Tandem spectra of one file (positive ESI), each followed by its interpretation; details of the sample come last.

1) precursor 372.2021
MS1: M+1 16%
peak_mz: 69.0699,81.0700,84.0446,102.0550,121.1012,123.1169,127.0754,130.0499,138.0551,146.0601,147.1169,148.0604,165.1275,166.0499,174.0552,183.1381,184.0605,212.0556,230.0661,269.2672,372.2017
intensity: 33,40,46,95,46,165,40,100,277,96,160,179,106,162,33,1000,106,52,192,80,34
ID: C18H30NO7+; most likely C18H29NO7 as [M+H]+. No structure assigned. Estimated probability 0.76. Retention time: 4.8 min. CE 30.
Peak formulas, by exact mass: 81.0700 C6H9+ | 84.0446 C4H6NO+ | 102.0550 C4H8NO2+ | 121.1012 C9H13+ | 123.1169 C9H15+ | 127.0754 C7H11O2+ | 130.0499 C5H8NO3+ | 138.0551 C7H8NO2+ | 146.0601 C9H8NO+ | 147.1169 C11H15+ | 148.0604 C5H10NO4+ | 165.1275 C11H17O+ | 166.0499 C8H8NO3+ | 183.1381 C11H19O2+ (C7H11NO5 lost) | 184.0605 C8H10NO4+ (C10H20O3 lost) | 212.0556 C9H10NO5+ (C9H20O2 lost) | 230.0661 C9H12NO6+ (C9H18O lost) | 372.2017 precursor

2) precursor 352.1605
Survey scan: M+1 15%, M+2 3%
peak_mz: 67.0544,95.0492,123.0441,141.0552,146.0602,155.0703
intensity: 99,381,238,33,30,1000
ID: C14H26NO9+; most likely C14H22O9 as [M+NH4]+. No structure assigned. Estimated probability 0.99. Retention time: 4.8 min. CE 30.
Peak formulas, by exact mass: 67.0544 C5H7+ | 95.0492 C6H7O+ | 123.0441 C7H7O2+ | 155.0703 C8H11O3+ (C6H15NO6 lost)

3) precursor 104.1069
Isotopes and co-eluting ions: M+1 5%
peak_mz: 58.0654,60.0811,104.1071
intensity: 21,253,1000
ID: C5H14NO, seen as [M]+; assigned to Choline, C[N+](C)(C)CCO. Class: Organonitrogen compounds. Estimated probability 0.93. Retention time: 4.8 min. CE 30.
Peak formulas, by exact mass: 58.0654 C3H8N+ dimethyliminium | 60.0811 C3H10N+ protonated trimethylamine | 104.1071 precursor
Chance of each structure for C5H14NO [M]+: 0.93 Choline, C[N+](C)(C)CCO | 0.07 not listed

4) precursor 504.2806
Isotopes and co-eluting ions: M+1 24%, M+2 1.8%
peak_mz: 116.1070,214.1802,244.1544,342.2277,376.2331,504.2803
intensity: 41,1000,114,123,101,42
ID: Best ion formula, uncertain: C24H42NO10+. Estimated probability 0.75. Retention time: 4.8 min. CE 30.
Peak formulas, by exact mass: 116.1070 C6H14NO+ | 214.1802 C12H24NO2+ | 244.1544 C12H22NO4+ | 342.2277 C18H32NO5+ (C6H10O5 lost) | 376.2331 C18H34NO7+ (C6H8O3 lost) | 504.2803 precursor

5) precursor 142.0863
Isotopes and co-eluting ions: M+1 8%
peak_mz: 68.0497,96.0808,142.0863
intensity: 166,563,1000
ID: Composition C7H12NO2+; not identified further. Estimated probability 1.00. Retention time: 4.8 min. CE 30.
Peak formulas, by exact mass: 68.0497 C4H6N+ (C3H6O2 lost) | 96.0808 C6H10N+ (CH2O2 lost) | 142.0863 precursor

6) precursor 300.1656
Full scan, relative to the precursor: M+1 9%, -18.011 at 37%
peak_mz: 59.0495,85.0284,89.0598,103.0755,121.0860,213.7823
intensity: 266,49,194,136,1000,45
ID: Composition C11H26NO8+; not identified further. Estimated probability 1.00. Retention time: 4.8 min. CE 30.
Peak formulas, by exact mass: 59.0495 C3H7O+ | 85.0284 C4H5O2+ | 89.0598 C4H9O2+ | 103.0755 C5H11O2+ (C6H15NO6 lost) | 121.0860 C5H13O3+ (C6H13NO5 lost)

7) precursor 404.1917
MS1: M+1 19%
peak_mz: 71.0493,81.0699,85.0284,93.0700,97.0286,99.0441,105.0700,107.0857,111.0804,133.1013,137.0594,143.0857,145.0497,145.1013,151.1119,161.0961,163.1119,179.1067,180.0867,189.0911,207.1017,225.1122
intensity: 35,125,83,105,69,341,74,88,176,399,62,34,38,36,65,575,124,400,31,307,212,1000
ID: C18H30NO9+; most likely C18H26O9 as [M+NH4]+. No structure assigned. Estimated probability 1.00. Retention time: 4.8 min. CE 30.
Peak formulas, by exact mass: 81.0699 C6H9+ | 85.0284 C4H5O2+ | 93.0700 C7H9+ | 97.0286 C5H5O2+ | 99.0441 C5H7O2+ | 105.0700 C8H9+ | 107.0857 C8H11+ | 111.0804 C7H11O+ | 133.1013 C10H13+ | 137.0594 C8H9O2+ | 151.1119 C10H15O+ | 161.0961 C11H13O+ | 163.1119 C11H15O+ | 179.1067 C11H15O2+ | 189.0911 C12H13O2+ | 207.1017 C12H15O3+ (C6H15NO6 lost) | 225.1122 C12H17O4+ (C6H13NO5 lost)

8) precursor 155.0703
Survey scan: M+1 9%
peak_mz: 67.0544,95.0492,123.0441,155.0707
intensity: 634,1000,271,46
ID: Composition C8H11O3+; not identified further. Estimated probability 1.00. Retention time: 4.8 min. CE 30.
Peak formulas, by exact mass: 67.0544 C5H7+ (C3H4O3 lost) | 95.0492 C6H7O+ (C2H4O2 lost) | 123.0441 C7H7O2+ (CH4O lost) | 155.0707 precursor

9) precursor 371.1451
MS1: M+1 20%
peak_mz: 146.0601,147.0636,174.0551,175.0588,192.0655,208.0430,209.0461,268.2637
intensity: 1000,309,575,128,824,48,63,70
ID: C16H23N2O8+; most likely C16H19NO8 as [M+NH4]+. No structure assigned. Estimated probability 0.97. Retention time: 4.8 min. CE 30.
Peak formulas, by exact mass: 146.0601 C9H8NO+ | 174.0551 C10H8NO2+ (C6H15NO6 lost) | 192.0655 C10H10NO3+ (C6H13NO5 lost)
Chance of each structure for C16H19NO8 [M+NH4]+: 0.35 2-oxindole-3-acetyl-glucose, O=C(CC1C(=O)Nc2ccccc21)OC1OC(CO)C(O)C(O)C1O | 0.03 O=C(O)Cc1cn(OC2OC(CO)C(O)C(O)C2O)c2ccccc12 | 0.03 O=C(O)CC1C(=O)N(C2OC(CO)C(O)C(O)C2O)c2ccccc21 | 0.59 not listed

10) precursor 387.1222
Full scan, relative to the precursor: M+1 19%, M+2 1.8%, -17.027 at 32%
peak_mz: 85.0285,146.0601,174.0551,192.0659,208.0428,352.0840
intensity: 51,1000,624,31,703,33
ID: C16H23N2O7S+; most likely C16H19NO7S as [M+NH4]+. No structure assigned. Estimated probability 0.99. Retention time: 4.8 min. CE 30.
Peak formulas, by exact mass: 85.0285 C4H5O2+ | 146.0601 C9H8NO+ | 174.0551 C10H8NO2+ | 208.0428 C10H10NO2S+ (C6H13NO5 lost)

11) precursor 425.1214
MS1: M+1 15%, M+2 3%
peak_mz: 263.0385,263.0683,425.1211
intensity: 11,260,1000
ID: C18H26KO9+; most likely C18H26O9 as [M+K]+. No structure assigned. This ion alone may not settle the call. Estimated probability 0.93. Retention time: 4.9 min. CE 30.
Peak formulas, by exact mass: 263.0683 C12H16KO4+ (C6H10O5 lost) | 425.1211 precursor

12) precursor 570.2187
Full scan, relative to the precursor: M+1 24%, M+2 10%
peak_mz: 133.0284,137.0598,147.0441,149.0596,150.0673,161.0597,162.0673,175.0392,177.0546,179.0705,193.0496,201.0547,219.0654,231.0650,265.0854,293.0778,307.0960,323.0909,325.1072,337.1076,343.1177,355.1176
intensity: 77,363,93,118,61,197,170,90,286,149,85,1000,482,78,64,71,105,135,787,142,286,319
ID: C26H36NO13+; most likely C26H32O13 as [M+NH4]+. No structure assigned. Estimated probability 0.99. Retention time: 4.9 min. CE 30.
Peak formulas, by exact mass: 133.0284 C8H5O2+ | 137.0598 C8H9O2+ | 147.0441 C9H7O2+ | 149.0596 C9H9O2+ | 161.0597 C10H9O2+ | 162.0673 C10H10O2+• | 175.0392 C10H7O3+ | 177.0546 C10H9O3+ | 179.0705 C10H11O3+ | 193.0496 C10H9O4+ | 201.0547 C12H9O3+ | 219.0654 C12H11O4+ | 231.0650 C13H11O4+ | 265.0854 C17H13O3+ | 307.0960 C19H15O4+ | 343.1177 C19H19O6+
Chance of each structure for C26H32O13 [M+NH4]+: 0.08 COc1cc(C=CC(=O)O)ccc1OC(CO)C(O)c1ccc(OC2OC(CO)C(O)C(O)C2O)c(OC)c1 | 0.05 COc1cc(C(OC2OC(CO)C(O)C(O)C2O)C(CO)Oc2ccc(C=CC(=O)O)cc2OC)ccc1O (in silico) | 0.87 not listed

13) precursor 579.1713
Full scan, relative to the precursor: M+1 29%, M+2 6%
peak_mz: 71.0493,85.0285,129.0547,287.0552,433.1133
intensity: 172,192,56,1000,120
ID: [M+H]+ of Kaempferitrin (C27H30O14); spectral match. c1cc(-c2oc3cc(OC4OC(C)C(O)C(O)C4O)cc(O)c3c(=O)c2OC2OC(C)C(O)C(O)C2O)ccc1O A positional isomer or stereoisomer could give the same spectrum. Retention time: 5.0 min. CE 30.
Peak formulas, by exact mass: 71.0493 C4H7O+ | 85.0285 C4H5O2+ | 129.0547 C6H9O3+ | 287.0552 C15H11O6+ | 433.1133 C21H21O10+ (C6H10O4 lost)

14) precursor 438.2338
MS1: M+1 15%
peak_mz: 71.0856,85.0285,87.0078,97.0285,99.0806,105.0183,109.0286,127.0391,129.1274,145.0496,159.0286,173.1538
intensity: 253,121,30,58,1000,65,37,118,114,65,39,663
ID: C19H36NO10+; most likely C19H32O10 as [M+NH4]+. No structure assigned. Estimated probability 0.98. Retention time: 5.0 min. CE 30.
Peak formulas, by exact mass: 71.0856 C5H11+ | 85.0285 C4H5O2+ | 97.0285 C5H5O2+ | 99.0806 C6H11O+ | 105.0183 C3H5O4+ | 127.0391 C6H7O3+ | 129.1274 C8H17O+ | 145.0496 C6H9O4+ | 173.1538 C10H21O2+

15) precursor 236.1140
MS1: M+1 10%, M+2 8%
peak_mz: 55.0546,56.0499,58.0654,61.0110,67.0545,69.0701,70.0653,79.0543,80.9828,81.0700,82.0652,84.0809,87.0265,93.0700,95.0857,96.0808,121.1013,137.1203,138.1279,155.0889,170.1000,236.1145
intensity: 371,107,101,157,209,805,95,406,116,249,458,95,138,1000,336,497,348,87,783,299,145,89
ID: Best ion formula, uncertain: C10H22NOS2+. Estimated probability 0.58. Retention time: 5.0 min. CE 30.
Peak formulas, by exact mass: 55.0546 C4H7+ (C6H15NOS2 lost) | 56.0499 C3H6N+ (C7H16OS2 lost) | 58.0654 C3H8N+ (C7H14OS2 lost) | 61.0110 C2H5S+ (C8H17NOS lost) | 67.0545 C5H7+ (C5H15NOS2 lost) | 69.0701 C5H9+ (C5H13NOS2 lost) | 70.0653 C4H8N+ (C6H14OS2 lost) | 79.0543 C6H7+ (C4H15NOS2 lost) | 80.9828 CH5S2+ (C9H17NO lost) | 81.0700 C6H9+ (C4H13NOS2 lost) | 82.0652 C5H8N+ (C5H14OS2 lost) | 84.0809 C5H10N+ (C5H12OS2 lost) | 87.0265 C4H7S+ (C6H15NOS lost) | 93.0700 C7H9+ (C3H13NOS2 lost) | 95.0857 C7H11+ (C3H11NOS2 lost) | 96.0808 C6H10N+ (C4H12OS2 lost) | 121.1013 C9H13+ (CH9NOS2 lost) | 138.1279 C9H16N+ (CH6OS2 lost) | 155.0889 C9H15S+ (CH7NOS lost) | 170.1000 C9H16NS+ (CH6OS lost) | 236.1145 precursor

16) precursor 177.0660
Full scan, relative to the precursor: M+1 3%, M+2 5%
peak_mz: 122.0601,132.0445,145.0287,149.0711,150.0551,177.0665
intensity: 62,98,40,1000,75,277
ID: C9H9N2O2+; most likely C9H8N2O2 as [M+H]+. No structure assigned. Estimated probability 0.93. Retention time: 5.0 min. CE 30.
Peak formulas, by exact mass: 122.0601 C7H8NO+ (C2HNO lost) | 132.0445 C8H6NO+ (CH3NO lost) | 149.0711 C8H9N2O+ (CO lost) | 150.0551 C8H8NO2+ (HCN lost) | 177.0665 precursor
Chance of each structure for C9H8N2O2 [M+H]+: 0.48 N-(5-hydroxy-1H-indol-3-yl)formamide, O=CNc1c[nH]c2ccc(O)cc12 | 0.04 N-(4-hydroxy-1H-indol-3-yl)formamide, O=CNc1c[nH]c2cccc(O)c12 | 0.48 not listed

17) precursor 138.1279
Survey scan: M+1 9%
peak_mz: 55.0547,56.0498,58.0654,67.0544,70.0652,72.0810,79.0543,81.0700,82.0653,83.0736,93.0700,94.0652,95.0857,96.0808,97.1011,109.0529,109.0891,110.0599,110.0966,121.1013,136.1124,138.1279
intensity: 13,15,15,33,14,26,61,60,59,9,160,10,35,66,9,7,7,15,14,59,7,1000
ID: Composition C9H16N+; not identified further. Estimated probability 0.98. Retention time: 5.0 min. CE 30.
Peak formulas, by exact mass: 55.0547 C4H7+ (C5H9N lost) | 56.0498 C3H6N+ (C6H10 lost) | 58.0654 C3H8N+ (C6H8 lost) | 67.0544 C5H7+ (C4H9N lost) | 70.0652 C4H8N+ (C5H8 lost) | 72.0810 C4H10N+ (C5H6 lost) | 79.0543 C6H7+ (C3H9N lost) | 81.0700 C6H9+ (C3H7N lost) | 82.0653 C5H8N+ (C4H8 lost) | 93.0700 C7H9+ (C2H7N lost) | 94.0652 C6H8N+ (C3H8 lost) | 95.0857 C7H11+ (C2H5N lost) | 96.0808 C6H10N+ (C3H6 lost) | 97.1011 C7H13+ (C2H3N lost) | 110.0966 C7H12N+ (C2H4 lost) | 121.1013 C9H13+ (NH3 lost) | 138.1279 precursor

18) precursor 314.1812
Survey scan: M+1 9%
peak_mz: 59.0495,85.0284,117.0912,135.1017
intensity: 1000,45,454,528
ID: Composition C12H28NO8+; not identified further. Estimated probability 1.00. Retention time: 5.0 min. CE 30.
Peak formulas, by exact mass: 59.0495 C3H7O+ | 85.0284 C4H5O2+ | 117.0912 C6H13O2+ (C6H15NO6 lost) | 135.1017 C6H15O3+ (C6H13NO5 lost)

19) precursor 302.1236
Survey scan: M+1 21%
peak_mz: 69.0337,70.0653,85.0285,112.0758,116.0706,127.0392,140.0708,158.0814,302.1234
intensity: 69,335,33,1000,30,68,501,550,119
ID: Composition C13H20NO7+; not identified further. Estimated probability 1.00. Retention time: 5.0 min. CE 30.
Peak formulas, by exact mass: 69.0337 C4H5O+ | 70.0653 C4H8N+ | 112.0758 C6H10NO+ (C7H10O6 lost) | 127.0392 C6H7O3+ (C7H13NO4 lost) | 140.0708 C7H10NO2+ (C6H10O5 lost) | 158.0814 C7H12NO3+ (C6H8O4 lost) | 302.1234 precursor

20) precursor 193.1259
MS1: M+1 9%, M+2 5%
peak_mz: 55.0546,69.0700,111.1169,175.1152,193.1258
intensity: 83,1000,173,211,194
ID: Composition C9H21O2S+; not identified further. Estimated probability 0.97. Retention time: 5.1 min. CE 30.
Peak formulas, by exact mass: 55.0546 C4H7+ (C5H14O2S lost) | 69.0700 C5H9+ (C4H12O2S lost) | 111.1169 C8H15+ (CH6O2S lost) | 175.1152 C9H19OS+ (H2O lost) | 193.1258 precursor

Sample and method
Species: Arabidopsis thaliana
Instrument: Thermo Q Exactive HF hybrid Orbitrap
Method: HILIC amide, positive mode
Material: plant tissue
Data set: Arabidopsis Nit1 knockout metabolomics
Accession: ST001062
